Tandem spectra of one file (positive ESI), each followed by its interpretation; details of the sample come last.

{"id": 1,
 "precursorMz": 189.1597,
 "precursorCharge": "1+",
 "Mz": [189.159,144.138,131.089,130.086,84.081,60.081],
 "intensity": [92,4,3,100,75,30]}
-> [M+H]+ of Nepsilon,nepsilon,nepsilon-trimethyllysine (C9H20N2O2); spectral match. C[N+](C)(C)CCCCC(N)C(=O)[O-]. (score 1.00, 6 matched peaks). Eluted at 34 s.

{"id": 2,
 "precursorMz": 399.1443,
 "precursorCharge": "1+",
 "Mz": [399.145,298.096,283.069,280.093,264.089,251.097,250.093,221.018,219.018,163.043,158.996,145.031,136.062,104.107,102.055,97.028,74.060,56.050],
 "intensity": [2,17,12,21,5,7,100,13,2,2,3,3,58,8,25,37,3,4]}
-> Ion C15H23N6O5S+, likely [M]+ of C15H23N6O5S; structure open. Likely class: 5'-deoxyribonucleosides. Eluted at 37 s.
Structure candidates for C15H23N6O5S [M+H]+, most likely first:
- S-adenosyl-L-methionine, C[S+](CCC(N)C(=O)O)CC1OC(n2cnc3c(N)ncnc32)C(O)C1O, p=0.22
- other, p=0.78

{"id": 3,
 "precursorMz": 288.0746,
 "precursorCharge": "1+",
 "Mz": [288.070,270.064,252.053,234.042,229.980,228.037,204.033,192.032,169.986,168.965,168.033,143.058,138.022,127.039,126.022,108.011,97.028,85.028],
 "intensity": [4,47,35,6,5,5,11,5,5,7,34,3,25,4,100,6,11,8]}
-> Peaks explained: 270.064 C8H16NO7S+, 252.053 C8H14NO6S+, 126.022 C2H8NO3S+. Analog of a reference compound (O=S(=O)(O)CCNCC(O)C(O)C(O)CO); mass difference +27.9949, +CO. Formula C8H17NO8S, [M+H]+. The link is tentative. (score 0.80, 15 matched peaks). Eluted at 38 s.

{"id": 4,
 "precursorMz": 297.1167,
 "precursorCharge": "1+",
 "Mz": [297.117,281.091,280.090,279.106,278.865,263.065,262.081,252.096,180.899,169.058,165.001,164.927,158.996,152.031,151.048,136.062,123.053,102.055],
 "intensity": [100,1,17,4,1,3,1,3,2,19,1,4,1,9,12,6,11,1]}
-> Level 3: related to the [M+Na]+ ion of Glycyl-L-glutamine, N=C(O)CCC(N=C(O)CN)C(=O)O, with +C3H5NO (+71.0371 Da). Formula C10H18N4O5, [M+Na]+. The scaffold is a hypothesis. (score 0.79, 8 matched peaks). Eluted at 39 s.

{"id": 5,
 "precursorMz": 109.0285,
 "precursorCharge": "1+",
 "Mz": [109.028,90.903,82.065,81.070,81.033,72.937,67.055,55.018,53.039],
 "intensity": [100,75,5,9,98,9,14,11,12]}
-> Fragment formulas: 81.033 C5H5O+, 55.018 C3H3O+, 53.039 C4H5+. Composition C6H5O2+; not identified further. Eluted at 40 s.

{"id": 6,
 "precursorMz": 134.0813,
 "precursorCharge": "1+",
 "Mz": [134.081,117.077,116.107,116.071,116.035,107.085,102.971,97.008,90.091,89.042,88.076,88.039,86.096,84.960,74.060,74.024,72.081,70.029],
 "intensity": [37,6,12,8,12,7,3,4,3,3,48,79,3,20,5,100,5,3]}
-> Peaks explained: 116.071 C5H10NO2+, 88.076 C4H10NO+, 88.039 C3H6NO2+, 74.060 C3H8NO+, 74.024 C2H4NO2+, 72.081 C4H10N+. Ion C5H12NO3+, likely [M+H]+ of C5H11NO3; structure open. Eluted at 40 s.
Structure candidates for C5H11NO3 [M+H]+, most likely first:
- 2-amino-4-hydroxypentanoic acid, CC(O)CC(N)C(=O)O, p=0.21
- other, p=0.79

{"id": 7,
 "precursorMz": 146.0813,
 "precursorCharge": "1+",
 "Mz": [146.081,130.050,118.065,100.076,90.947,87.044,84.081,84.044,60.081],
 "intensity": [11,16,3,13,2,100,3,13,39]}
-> Ion C6H12NO3+, likely [M+H]+ of C6H11NO3; structure open. Eluted at 40 s.

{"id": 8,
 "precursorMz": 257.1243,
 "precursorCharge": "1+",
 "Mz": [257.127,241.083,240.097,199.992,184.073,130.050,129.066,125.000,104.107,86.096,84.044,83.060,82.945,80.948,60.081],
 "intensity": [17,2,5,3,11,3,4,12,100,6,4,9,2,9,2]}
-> Composition C10H17N4O4+; not identified further. Another ion of the same compound would help confirm this. Eluted at 40 s.

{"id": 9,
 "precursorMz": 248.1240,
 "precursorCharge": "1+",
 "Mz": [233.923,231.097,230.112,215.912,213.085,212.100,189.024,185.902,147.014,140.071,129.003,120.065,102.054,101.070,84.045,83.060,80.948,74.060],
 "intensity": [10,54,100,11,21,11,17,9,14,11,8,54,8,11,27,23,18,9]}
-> Ion C9H18N3O5+, likely [M+H]+ of C9H17N3O5; structure open. Likely class: Carboxylic acids and derivatives. Eluted at 41 s.
Structure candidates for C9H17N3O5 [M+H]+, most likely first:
- Glutaminyl-threonine, CC(O)C(NC(=O)C(N)CCC(N)=O)C(=O)O, p=0.35
- other, p=0.65

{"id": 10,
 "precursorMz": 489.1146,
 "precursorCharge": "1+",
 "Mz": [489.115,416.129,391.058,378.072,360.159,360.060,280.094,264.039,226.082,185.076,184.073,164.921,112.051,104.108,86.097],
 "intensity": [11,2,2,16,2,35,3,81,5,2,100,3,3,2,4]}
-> Diagnostic: 184.073 phosphocholine head group. [M+H]+ of Citicoline (C14H26N4O11P2); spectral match. C[N+](C)(C)CCOP(=O)([O-])OP(=O)(O)OCC1OC(n2ccc(N)nc2=O)C(O)C1O. (Pyrimidine nucleotides). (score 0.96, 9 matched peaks). Eluted at 42 s.

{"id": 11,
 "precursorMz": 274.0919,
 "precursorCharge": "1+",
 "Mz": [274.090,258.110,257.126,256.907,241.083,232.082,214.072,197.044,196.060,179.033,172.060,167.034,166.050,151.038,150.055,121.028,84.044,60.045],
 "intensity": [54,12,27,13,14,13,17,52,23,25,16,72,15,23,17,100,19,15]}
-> Composition C11H16NO7+; not identified further. Likely class: Organooxygen compounds. Eluted at 43 s.

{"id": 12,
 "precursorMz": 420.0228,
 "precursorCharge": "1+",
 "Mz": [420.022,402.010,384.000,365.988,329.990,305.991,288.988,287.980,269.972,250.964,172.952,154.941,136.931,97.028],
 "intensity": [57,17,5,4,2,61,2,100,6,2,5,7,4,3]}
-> Level 4: C16H13F2N3O4S | [M+K]+. Eluted at 64 s.

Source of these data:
Source: Mus musculus
Mass spectrometer: Q Exactive HF
Material: pancreatic islets
Title: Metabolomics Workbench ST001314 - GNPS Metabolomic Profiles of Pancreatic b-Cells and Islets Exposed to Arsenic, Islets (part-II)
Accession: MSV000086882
